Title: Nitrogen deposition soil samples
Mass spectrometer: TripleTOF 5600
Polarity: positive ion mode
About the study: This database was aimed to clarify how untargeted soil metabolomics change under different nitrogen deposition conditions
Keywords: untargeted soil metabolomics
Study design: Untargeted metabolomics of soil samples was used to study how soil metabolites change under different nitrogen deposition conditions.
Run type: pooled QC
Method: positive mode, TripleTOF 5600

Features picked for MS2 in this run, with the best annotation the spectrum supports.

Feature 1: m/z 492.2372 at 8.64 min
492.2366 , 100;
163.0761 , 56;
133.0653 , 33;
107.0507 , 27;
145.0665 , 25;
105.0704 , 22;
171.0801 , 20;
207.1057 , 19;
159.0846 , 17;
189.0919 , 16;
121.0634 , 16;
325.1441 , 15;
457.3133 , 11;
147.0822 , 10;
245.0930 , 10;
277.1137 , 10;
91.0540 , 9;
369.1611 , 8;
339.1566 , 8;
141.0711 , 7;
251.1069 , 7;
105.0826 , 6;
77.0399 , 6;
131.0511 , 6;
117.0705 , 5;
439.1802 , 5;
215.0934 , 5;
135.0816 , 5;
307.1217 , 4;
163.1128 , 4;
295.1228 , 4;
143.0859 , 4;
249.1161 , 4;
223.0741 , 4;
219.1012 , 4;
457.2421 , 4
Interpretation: The ion is C29H34NO6+.
Fragment ions: 492.2366 C29H34NO6+ precursor; 339.1566 C21H23O4+; 325.1441 C20H21O4+; 251.1069 C17H15O2+; 223.0741 C15H11O2+; 219.1012 C13H15O3+; 215.0934 C10H15O5+; 189.0919 C12H13O2+; 171.0801 C12H11O+; 163.1128 C11H15O+; 163.0761 C10H11O2+; 147.0822 C10H11O+; 145.0665 C10H9O+; 143.0859 C11H11+; 141.0711 C11H9+; 135.0816 C9H11O+; 133.0653 C9H9O+; 131.0511 C9H7O+; 121.0634 C8H9O+; 117.0705 C9H9+; 107.0507 C7H7O+; 105.0704 C8H9+; 91.0540 C7H7+; 77.0399 C6H5+

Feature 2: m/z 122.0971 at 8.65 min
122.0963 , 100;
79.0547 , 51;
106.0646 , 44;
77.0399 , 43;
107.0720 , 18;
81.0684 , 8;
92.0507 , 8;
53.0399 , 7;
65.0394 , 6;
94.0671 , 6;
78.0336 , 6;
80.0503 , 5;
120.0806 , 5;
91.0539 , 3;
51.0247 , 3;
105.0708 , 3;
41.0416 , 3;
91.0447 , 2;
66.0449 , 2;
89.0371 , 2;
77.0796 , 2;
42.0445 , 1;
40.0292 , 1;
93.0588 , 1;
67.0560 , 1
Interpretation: C8H12N+; most likely C8H11N as [M+H]+. No structure assigned. Class: Pyridines and derivatives.
Possible structures for C8H11N [M+H]+ (probability): 2,4,6-Trimethylpyridine, Cc1cc(C)nc(C)c1 15%; 2,3,6-trimethylpyridine, Cc1ccc(C)c(C)n1 6%; 2,3,5-Trimethylpyridine, Cc1cnc(C)c(C)c1 4%; not listed 75%
Fragment ions: 106.0646 C7H8N+ (loss of CH4); 105.0708 C8H9+ (loss of NH3); 94.0671 C6H8N+ (loss of C2H4); 92.0507 C6H6N+ (loss of C2H6); 91.0539 C7H7+ (loss of CH5N); 81.0684 C6H9+ (loss of C2H3N); 80.0503 C5H6N+ (loss of C3H6); 79.0547 C6H7+ (loss of C2H5N); 78.0336 C5H4N+ (loss of C3H8); 77.0399 C6H5+ (loss of C2H7N); 65.0394 C5H5+ (loss of C3H7N); 53.0399 C4H5+ (loss of C4H7N); 51.0247 C4H3+ (loss of C4H9N)

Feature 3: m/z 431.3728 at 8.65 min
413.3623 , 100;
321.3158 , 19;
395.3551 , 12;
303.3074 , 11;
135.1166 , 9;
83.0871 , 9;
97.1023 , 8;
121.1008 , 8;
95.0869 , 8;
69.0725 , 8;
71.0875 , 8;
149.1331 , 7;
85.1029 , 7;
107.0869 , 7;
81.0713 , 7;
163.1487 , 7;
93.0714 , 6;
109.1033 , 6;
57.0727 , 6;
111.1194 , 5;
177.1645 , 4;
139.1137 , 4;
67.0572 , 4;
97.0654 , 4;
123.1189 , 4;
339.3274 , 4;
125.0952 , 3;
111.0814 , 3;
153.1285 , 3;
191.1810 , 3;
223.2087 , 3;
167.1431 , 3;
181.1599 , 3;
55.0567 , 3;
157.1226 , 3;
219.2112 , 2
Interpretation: C25H51O5+; most likely C25H50O5 as [M+H]+. No structure assigned. Class: Fatty Acyls.
Fragment ions: 413.3623 C25H49O4+ (loss of H2O); 395.3551 C25H47O3+ (loss of 2 H2O); 321.3158 C22H41O+; 303.3074 C22H39+; 177.1645 C13H21+; 163.1487 C12H19+; 149.1331 C11H17+; 135.1166 C10H15+; 121.1008 C9H13+; 109.1033 C8H13+; 107.0869 C8H11+; 97.1023 C7H13+; 95.0869 C7H11+; 93.0714 C7H9+; 85.1029 C6H13+; 83.0871 C6H11+; 81.0713 C6H9+; 71.0875 C5H11+

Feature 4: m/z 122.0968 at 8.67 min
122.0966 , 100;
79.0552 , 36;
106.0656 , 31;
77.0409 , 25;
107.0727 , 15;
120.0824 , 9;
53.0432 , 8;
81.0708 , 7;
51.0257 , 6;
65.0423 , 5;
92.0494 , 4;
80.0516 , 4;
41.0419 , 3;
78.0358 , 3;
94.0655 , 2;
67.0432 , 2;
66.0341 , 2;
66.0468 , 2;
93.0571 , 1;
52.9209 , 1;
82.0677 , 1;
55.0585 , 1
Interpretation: C8H12N+; most likely C8H11N as [M+H]+. No structure assigned. Class: Pyridines and derivatives.
Possible structures for C8H11N [M+H]+ (probability): 2,4,6-Trimethylpyridine, Cc1cc(C)nc(C)c1 15%; 2,3,6-trimethylpyridine, Cc1ccc(C)c(C)n1 6%; 2,3,5-Trimethylpyridine, Cc1cnc(C)c(C)c1 4%; not listed 75%
Fragment ions: 122.0966 C8H12N+ precursor; 106.0656 C7H8N+ (loss of CH4); 94.0655 C6H8N+ (loss of C2H4); 92.0494 C6H6N+ (loss of C2H6); 81.0708 C6H9+ (loss of C2H3N); 80.0516 C5H6N+ (loss of C3H6); 79.0552 C6H7+ (loss of C2H5N); 78.0358 C5H4N+ (loss of C3H8); 66.0341 C4H4N+ (loss of C4H8)

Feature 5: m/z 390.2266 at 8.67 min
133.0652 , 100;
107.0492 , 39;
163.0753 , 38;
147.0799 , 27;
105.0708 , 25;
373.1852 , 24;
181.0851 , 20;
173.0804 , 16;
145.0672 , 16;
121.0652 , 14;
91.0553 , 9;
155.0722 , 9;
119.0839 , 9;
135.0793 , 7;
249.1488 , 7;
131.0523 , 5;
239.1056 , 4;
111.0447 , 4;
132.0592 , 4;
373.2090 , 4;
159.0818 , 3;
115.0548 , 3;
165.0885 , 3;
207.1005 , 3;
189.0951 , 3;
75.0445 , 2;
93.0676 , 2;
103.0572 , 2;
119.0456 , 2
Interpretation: The ion is C22H32NO5+.
Fragment ions: 249.1488 C15H21O3+; 181.0851 C10H13O3+; 173.0804 C8H13O4+; 163.0753 C10H11O2+; 155.0722 C8H11O3+; 147.0799 C10H11O+; 135.0793 C9H11O+; 133.0652 C9H9O+; 121.0652 C8H9O+; 111.0447 C6H7O2+; 107.0492 C7H7O+; 105.0708 C8H9+; 91.0553 C7H7+

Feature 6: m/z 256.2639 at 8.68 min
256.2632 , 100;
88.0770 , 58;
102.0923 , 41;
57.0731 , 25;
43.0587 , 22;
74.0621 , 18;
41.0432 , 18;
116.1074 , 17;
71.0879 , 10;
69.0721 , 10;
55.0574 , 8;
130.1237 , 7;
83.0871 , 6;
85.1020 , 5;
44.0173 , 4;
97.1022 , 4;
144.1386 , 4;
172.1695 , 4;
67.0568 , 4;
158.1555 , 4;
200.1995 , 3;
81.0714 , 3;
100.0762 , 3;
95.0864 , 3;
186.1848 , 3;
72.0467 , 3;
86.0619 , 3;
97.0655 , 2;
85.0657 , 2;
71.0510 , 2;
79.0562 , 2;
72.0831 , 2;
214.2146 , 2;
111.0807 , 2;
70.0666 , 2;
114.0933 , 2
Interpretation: The ion is C16H34NO+. Class: Fatty Acyls. Possibly formed in the source.
Fragment ions: 256.2632 C16H34NO+ precursor; 200.1995 C12H26NO+ (loss of C4H8); 186.1848 C11H24NO+ (loss of C5H10); 172.1695 C10H22NO+ (loss of C6H12); 158.1555 C9H20NO+ (loss of C7H14); 144.1386 C8H18NO+; 130.1237 C7H16NO+; 116.1074 C6H14NO+; 102.0923 C5H12NO+; 100.0762 C5H10NO+; 97.1022 C7H13+; 97.0655 C6H9O+; 95.0864 C7H11+; 88.0770 C4H10NO+; 86.0619 C4H8NO+; 85.1020 C6H13+; 83.0871 C6H11+; 81.0714 C6H9+; 74.0621 C3H8NO+

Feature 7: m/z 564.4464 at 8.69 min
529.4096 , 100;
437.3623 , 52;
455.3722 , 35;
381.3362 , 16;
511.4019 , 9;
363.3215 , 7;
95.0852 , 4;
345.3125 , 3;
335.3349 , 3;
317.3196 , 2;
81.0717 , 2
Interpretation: C30H62NO8+; most likely C30H58O8 as [M+NH4]+. No structure assigned. Class: Glycerolipids.
Possible structures for C30H58O8 [M+NH4]+ (probability): bis(2,3-dihydroxypropyl) tetracosanedioate, O=C(CCCCCCCCCCCCCCCCCCCCCCC(=O)OCC(O)CO)OCC(O)CO 49%; O=C(CCCCCCCCCCCCCCCCCCCCCCC(=O)OC(CO)CO)OC(CO)CO (in silico) 3%; not listed 48%
Fragment ions: 529.4096 C30H57O7+ (loss of H2O + NH3); 511.4019 C30H55O6+ (loss of 2 H2O + NH3); 455.3722 C27H51O5+; 437.3623 C27H49O4+

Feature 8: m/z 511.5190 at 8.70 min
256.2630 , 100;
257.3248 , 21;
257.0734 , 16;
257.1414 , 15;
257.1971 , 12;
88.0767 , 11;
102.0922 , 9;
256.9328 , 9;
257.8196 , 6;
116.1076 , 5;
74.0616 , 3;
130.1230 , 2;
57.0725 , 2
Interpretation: The ion is C32H67N2O2+. Class: Fatty Acyls.
Fragment ions: 256.2630 C16H34NO+; 116.1076 C6H14NO+; 102.0922 C5H12NO+; 88.0767 C4H10NO+

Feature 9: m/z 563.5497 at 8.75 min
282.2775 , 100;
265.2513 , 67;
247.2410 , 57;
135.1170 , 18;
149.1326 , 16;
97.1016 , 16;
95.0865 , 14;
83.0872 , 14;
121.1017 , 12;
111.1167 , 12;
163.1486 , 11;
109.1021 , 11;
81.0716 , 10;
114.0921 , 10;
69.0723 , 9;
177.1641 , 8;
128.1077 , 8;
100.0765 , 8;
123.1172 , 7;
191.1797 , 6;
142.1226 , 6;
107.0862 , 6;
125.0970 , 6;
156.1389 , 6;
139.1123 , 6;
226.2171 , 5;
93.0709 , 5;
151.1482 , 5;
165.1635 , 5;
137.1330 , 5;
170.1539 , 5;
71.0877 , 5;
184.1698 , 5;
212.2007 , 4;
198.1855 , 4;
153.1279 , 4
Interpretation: The ion is C36H71N2O2+. Class: Fatty Acyls.
Fragment ions: 282.2775 C18H36NO+; 265.2513 C18H33O+; 226.2171 C14H28NO+; 212.2007 C13H26NO+; 198.1855 C12H24NO+; 191.1797 C14H23+; 184.1698 C11H22NO+; 177.1641 C13H21+; 170.1539 C10H20NO+; 165.1635 C12H21+; 163.1486 C12H19+; 156.1389 C9H18NO+; 153.1279 C10H17O+; 151.1482 C11H19+; 149.1326 C11H17+; 142.1226 C8H16NO+; 139.1123 C9H15O+; 137.1330 C10H17+; 135.1170 C10H15+; 128.1077 C7H14NO+; 125.0970 C8H13O+; 123.1172 C9H15+; 121.1017 C9H13+; 114.0921 C6H12NO+; 111.1167 C8H15+; 109.1021 C8H13+; 107.0862 C8H11+; 100.0765 C5H10NO+; 97.1016 C7H13+; 95.0865 C7H11+; 93.0709 C7H9+; 83.0872 C6H11+; 81.0716 C6H9+

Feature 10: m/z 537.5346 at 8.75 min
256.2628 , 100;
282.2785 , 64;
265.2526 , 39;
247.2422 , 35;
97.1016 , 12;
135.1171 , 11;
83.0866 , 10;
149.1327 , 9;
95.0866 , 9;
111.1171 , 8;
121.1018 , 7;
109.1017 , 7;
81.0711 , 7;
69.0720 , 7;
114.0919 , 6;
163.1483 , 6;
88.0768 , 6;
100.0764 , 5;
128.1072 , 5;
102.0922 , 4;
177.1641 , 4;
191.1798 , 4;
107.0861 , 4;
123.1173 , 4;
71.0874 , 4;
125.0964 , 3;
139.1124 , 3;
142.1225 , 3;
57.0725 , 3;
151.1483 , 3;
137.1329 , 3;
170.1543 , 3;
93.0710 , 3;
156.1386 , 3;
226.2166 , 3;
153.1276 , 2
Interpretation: The ion is C34H69N2O2+. Class: Fatty Acyls.
Fragment ions: 282.2785 C18H36NO+; 265.2526 C18H33O+; 256.2628 C16H34NO+; 247.2422 C18H31+; 177.1641 C13H21+; 163.1483 C12H19+; 149.1327 C11H17+; 135.1171 C10H15+; 128.1072 C7H14NO+; 121.1018 C9H13+; 114.0919 C6H12NO+; 111.1171 C8H15+; 109.1017 C8H13+; 102.0922 C5H12NO+; 100.0764 C5H10NO+; 97.1016 C7H13+; 95.0866 C7H11+; 88.0768 C4H10NO+; 83.0866 C6H11+; 81.0711 C6H9+

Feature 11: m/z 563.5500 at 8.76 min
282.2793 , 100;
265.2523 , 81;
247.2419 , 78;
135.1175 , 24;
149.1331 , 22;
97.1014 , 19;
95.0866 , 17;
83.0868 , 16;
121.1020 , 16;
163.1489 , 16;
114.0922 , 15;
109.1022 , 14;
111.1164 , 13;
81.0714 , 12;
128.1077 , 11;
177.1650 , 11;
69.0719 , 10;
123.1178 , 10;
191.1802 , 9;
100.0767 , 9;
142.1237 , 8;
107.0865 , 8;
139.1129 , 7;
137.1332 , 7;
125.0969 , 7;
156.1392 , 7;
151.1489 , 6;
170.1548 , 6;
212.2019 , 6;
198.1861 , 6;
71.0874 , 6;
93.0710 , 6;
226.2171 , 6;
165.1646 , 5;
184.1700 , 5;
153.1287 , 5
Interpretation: The ion is C36H71N2O2+. Class: Fatty Acyls.
Fragment ions: 282.2793 C18H36NO+; 265.2523 C18H33O+; 247.2419 C18H31+; 226.2171 C14H28NO+; 212.2019 C13H26NO+; 198.1861 C12H24NO+; 191.1802 C14H23+; 184.1700 C11H22NO+; 177.1650 C13H21+; 170.1548 C10H20NO+; 165.1646 C12H21+; 163.1489 C12H19+; 156.1392 C9H18NO+; 153.1287 C10H17O+; 151.1489 C11H19+; 149.1331 C11H17+; 142.1237 C8H16NO+; 139.1129 C9H15O+; 137.1332 C10H17+; 135.1175 C10H15+; 128.1077 C7H14NO+; 125.0969 C8H13O+; 123.1178 C9H15+; 121.1020 C9H13+; 114.0922 C6H12NO+; 111.1164 C8H15+; 109.1022 C8H13+; 107.0865 C8H11+; 100.0767 C5H10NO+; 97.1014 C7H13+; 95.0866 C7H11+; 93.0710 C7H9+; 83.0868 C6H11+; 81.0714 C6H9+; 71.0874 C5H11+; 69.0719 C5H9+

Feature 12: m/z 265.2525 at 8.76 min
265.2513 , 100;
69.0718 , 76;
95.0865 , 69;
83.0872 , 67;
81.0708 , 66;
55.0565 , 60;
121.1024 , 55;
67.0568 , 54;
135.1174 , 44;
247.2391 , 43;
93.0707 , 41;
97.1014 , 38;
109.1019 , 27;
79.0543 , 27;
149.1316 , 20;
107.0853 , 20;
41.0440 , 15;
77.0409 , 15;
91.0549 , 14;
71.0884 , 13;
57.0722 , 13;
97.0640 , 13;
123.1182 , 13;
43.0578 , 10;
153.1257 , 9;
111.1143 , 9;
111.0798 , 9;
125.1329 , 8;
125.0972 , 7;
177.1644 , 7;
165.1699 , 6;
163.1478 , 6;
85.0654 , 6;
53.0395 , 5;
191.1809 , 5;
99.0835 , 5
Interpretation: C18H33O+; most likely C18H34O2 as [M+H-H2O]+. No structure assigned. Class: Fatty Acyls.
Fragment ions: 265.2513 C18H33O+ precursor; 191.1809 C14H23+ (loss of C4H10O); 177.1644 C13H21+ (loss of C5H12O); 163.1478 C12H19+; 149.1316 C11H17+; 135.1174 C10H15+; 125.1329 C9H17+; 125.0972 C8H13O+; 123.1182 C9H15+; 121.1024 C9H13+; 111.0798 C7H11O+; 109.1019 C8H13+; 107.0853 C8H11+; 97.1014 C7H13+; 97.0640 C6H9O+; 95.0865 C7H11+; 93.0707 C7H9+; 91.0549 C7H7+; 85.0654 C5H9O+; 83.0872 C6H11+; 81.0708 C6H9+; 79.0543 C6H7+; 69.0718 C5H9+; 53.0395 C4H5+

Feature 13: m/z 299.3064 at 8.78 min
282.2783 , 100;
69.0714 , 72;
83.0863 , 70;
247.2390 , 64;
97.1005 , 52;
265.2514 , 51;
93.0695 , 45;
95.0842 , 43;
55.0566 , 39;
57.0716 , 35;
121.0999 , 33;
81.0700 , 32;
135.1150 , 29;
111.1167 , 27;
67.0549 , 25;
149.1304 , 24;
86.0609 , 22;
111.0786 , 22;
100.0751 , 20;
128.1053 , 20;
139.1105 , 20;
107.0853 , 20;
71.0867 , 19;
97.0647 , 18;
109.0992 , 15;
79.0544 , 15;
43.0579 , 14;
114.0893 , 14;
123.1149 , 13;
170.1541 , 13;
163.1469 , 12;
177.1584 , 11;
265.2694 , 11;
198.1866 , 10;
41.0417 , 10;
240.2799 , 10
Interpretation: Level 3: related to FA 18:1 amide, with +H3N (+17.0265 Da). Ion formula C18H39N2O+. Probably ammonia added, most simply the ammonium adduct of the same compound; the site is not known. Treat the relationship as a lead only.
Fragment ions: 282.2783 C18H36NO+ (loss of NH3); 170.1541 C10H20NO+; 163.1469 C12H19+; 139.1105 C9H15O+; 121.0999 C9H13+; 111.1167 C8H15+; 107.0853 C8H11+; 100.0751 C5H10NO+; 97.1005 C7H13+; 97.0647 C6H9O+; 95.0842 C7H11+; 93.0695 C7H9+; 86.0609 C4H8NO+; 83.0863 C6H11+; 81.0700 C6H9+; 79.0544 C6H7+; 71.0867 C5H11+; 69.0714 C5H9+; 67.0549 C5H7+; 57.0716 C4H9+

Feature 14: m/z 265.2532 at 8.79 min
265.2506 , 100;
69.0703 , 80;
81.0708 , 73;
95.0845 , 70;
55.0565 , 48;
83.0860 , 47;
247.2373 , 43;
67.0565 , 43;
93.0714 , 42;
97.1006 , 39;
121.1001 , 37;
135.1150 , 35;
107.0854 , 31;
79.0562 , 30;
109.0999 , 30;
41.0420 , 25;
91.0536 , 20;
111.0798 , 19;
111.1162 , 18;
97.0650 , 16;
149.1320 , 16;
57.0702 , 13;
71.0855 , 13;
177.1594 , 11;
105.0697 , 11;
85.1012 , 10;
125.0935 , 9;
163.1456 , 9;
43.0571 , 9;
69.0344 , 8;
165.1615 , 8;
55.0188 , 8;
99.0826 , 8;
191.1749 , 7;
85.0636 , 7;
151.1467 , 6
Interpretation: C18H33O+; most likely C18H34O2 as [M+H-H2O]+. No structure assigned. Class: Fatty Acyls.
Fragment ions: 265.2506 C18H33O+ precursor; 151.1467 C11H19+; 149.1320 C11H17+; 121.1001 C9H13+; 111.1162 C8H15+; 111.0798 C7H11O+; 109.0999 C8H13+; 107.0854 C8H11+; 105.0697 C8H9+; 99.0826 C6H11O+; 97.1006 C7H13+; 97.0650 C6H9O+; 95.0845 C7H11+; 93.0714 C7H9+; 91.0536 C7H7+; 85.1012 C6H13+; 85.0636 C5H9O+; 83.0860 C6H11+; 81.0708 C6H9+; 79.0562 C6H7+; 71.0855 C5H11+; 69.0703 C5H9+; 69.0344 C4H5O+; 57.0702 C4H9+; 55.0188 C3H3O+

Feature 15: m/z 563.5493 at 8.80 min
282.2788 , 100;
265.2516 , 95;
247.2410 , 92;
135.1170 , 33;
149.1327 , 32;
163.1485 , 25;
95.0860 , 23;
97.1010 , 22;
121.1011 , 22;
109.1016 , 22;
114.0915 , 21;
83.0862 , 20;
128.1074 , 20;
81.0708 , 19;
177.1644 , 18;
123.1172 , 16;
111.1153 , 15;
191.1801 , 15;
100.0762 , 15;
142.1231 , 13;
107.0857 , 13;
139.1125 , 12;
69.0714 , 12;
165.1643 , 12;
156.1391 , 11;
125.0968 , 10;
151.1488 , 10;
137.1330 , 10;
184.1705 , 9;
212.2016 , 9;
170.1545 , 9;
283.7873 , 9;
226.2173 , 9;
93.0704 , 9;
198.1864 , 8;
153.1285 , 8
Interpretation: The ion is C36H71N2O2+. Class: Fatty Acyls.
Fragment ions: 282.2788 C18H36NO+; 265.2516 C18H33O+; 226.2173 C14H28NO+; 212.2016 C13H26NO+; 198.1864 C12H24NO+; 191.1801 C14H23+; 184.1705 C11H22NO+; 177.1644 C13H21+; 170.1545 C10H20NO+; 165.1643 C12H21+; 163.1485 C12H19+; 156.1391 C9H18NO+; 153.1285 C10H17O+; 151.1488 C11H19+; 149.1327 C11H17+; 142.1231 C8H16NO+; 139.1125 C9H15O+; 137.1330 C10H17+; 135.1170 C10H15+; 128.1074 C7H14NO+; 125.0968 C8H13O+; 123.1172 C9H15+; 121.1011 C9H13+; 114.0915 C6H12NO+; 111.1153 C8H15+; 109.1016 C8H13+; 107.0857 C8H11+; 100.0762 C5H10NO+; 97.1010 C7H13+; 95.0860 C7H11+; 93.0704 C7H9+; 83.0862 C6H11+; 81.0708 C6H9+; 69.0714 C5H9+

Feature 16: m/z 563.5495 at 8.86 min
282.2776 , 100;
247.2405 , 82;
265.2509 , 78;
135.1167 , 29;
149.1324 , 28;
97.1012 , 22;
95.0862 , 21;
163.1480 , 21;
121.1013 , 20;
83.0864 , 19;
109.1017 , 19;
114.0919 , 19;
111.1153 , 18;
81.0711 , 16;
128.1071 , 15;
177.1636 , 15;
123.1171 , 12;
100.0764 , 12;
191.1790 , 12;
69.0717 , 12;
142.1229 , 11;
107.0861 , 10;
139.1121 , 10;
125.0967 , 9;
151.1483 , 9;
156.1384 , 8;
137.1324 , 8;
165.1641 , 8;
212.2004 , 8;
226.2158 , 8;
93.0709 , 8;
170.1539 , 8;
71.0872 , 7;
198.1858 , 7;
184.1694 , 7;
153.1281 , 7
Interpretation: The ion is C36H71N2O2+. Class: Fatty Acyls.
Fragment ions: 282.2776 C18H36NO+; 265.2509 C18H33O+; 226.2158 C14H28NO+; 212.2004 C13H26NO+; 198.1858 C12H24NO+; 191.1790 C14H23+; 184.1694 C11H22NO+; 177.1636 C13H21+; 170.1539 C10H20NO+; 165.1641 C12H21+; 163.1480 C12H19+; 156.1384 C9H18NO+; 153.1281 C10H17O+; 151.1483 C11H19+; 149.1324 C11H17+; 142.1229 C8H16NO+; 139.1121 C9H15O+; 137.1324 C10H17+; 135.1167 C10H15+; 128.1071 C7H14NO+; 125.0967 C8H13O+; 123.1171 C9H15+; 121.1013 C9H13+; 114.0919 C6H12NO+; 111.1153 C8H15+; 109.1017 C8H13+; 107.0861 C8H11+; 100.0764 C5H10NO+; 97.1012 C7H13+; 95.0862 C7H11+; 93.0709 C7H9+; 83.0864 C6H11+; 81.0711 C6H9+; 71.0872 C5H11+; 69.0717 C5H9+

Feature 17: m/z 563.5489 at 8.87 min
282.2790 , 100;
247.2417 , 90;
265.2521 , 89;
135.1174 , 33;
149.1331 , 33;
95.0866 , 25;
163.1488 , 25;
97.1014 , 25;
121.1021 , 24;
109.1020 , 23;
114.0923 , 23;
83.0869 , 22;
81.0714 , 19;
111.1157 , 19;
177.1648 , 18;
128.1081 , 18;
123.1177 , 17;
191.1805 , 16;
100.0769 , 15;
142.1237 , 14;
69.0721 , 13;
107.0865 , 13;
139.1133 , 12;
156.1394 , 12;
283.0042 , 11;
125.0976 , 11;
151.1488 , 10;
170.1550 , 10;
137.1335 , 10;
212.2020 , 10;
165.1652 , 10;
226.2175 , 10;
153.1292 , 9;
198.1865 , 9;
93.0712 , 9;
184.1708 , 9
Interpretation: The ion is C36H71N2O2+. Class: Fatty Acyls.
Fragment ions: 282.2790 C18H36NO+; 265.2521 C18H33O+; 247.2417 C18H31+; 226.2175 C14H28NO+; 212.2020 C13H26NO+; 198.1865 C12H24NO+; 191.1805 C14H23+; 184.1708 C11H22NO+; 177.1648 C13H21+; 170.1550 C10H20NO+; 165.1652 C12H21+; 163.1488 C12H19+; 156.1394 C9H18NO+; 153.1292 C10H17O+; 151.1488 C11H19+; 149.1331 C11H17+; 142.1237 C8H16NO+; 139.1133 C9H15O+; 137.1335 C10H17+; 135.1174 C10H15+; 128.1081 C7H14NO+; 125.0976 C8H13O+; 123.1177 C9H15+; 121.1021 C9H13+; 114.0923 C6H12NO+; 111.1157 C8H15+; 109.1020 C8H13+; 107.0865 C8H11+; 100.0769 C5H10NO+; 97.1014 C7H13+; 95.0866 C7H11+; 93.0712 C7H9+; 83.0869 C6H11+; 81.0714 C6H9+

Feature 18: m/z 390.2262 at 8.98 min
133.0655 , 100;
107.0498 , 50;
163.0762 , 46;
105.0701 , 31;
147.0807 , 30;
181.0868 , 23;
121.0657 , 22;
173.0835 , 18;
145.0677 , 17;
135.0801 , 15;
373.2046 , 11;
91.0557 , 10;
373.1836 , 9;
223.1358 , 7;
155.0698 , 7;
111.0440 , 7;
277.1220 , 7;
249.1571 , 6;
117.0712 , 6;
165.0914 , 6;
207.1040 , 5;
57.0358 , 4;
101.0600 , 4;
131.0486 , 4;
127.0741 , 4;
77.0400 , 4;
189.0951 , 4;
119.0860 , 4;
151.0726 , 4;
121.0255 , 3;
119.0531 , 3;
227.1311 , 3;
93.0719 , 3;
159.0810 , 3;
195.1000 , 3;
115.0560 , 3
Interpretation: The ion is C22H32NO5+.
Fragment ions: 373.2046 C22H29O5+ (loss of NH3); 277.1220 C19H17O2+; 207.1040 C12H15O3+; 181.0868 C10H13O3+; 165.0914 C10H13O2+; 163.0762 C10H11O2+; 155.0698 C8H11O3+; 147.0807 C10H11O+; 135.0801 C9H11O+; 133.0655 C9H9O+; 131.0486 C9H7O+; 127.0741 C7H11O2+; 121.0657 C8H9O+; 117.0712 C9H9+; 111.0440 C6H7O2+; 107.0498 C7H7O+; 105.0701 C8H9+; 101.0600 C5H9O2+; 91.0557 C7H7+; 77.0400 C6H5+
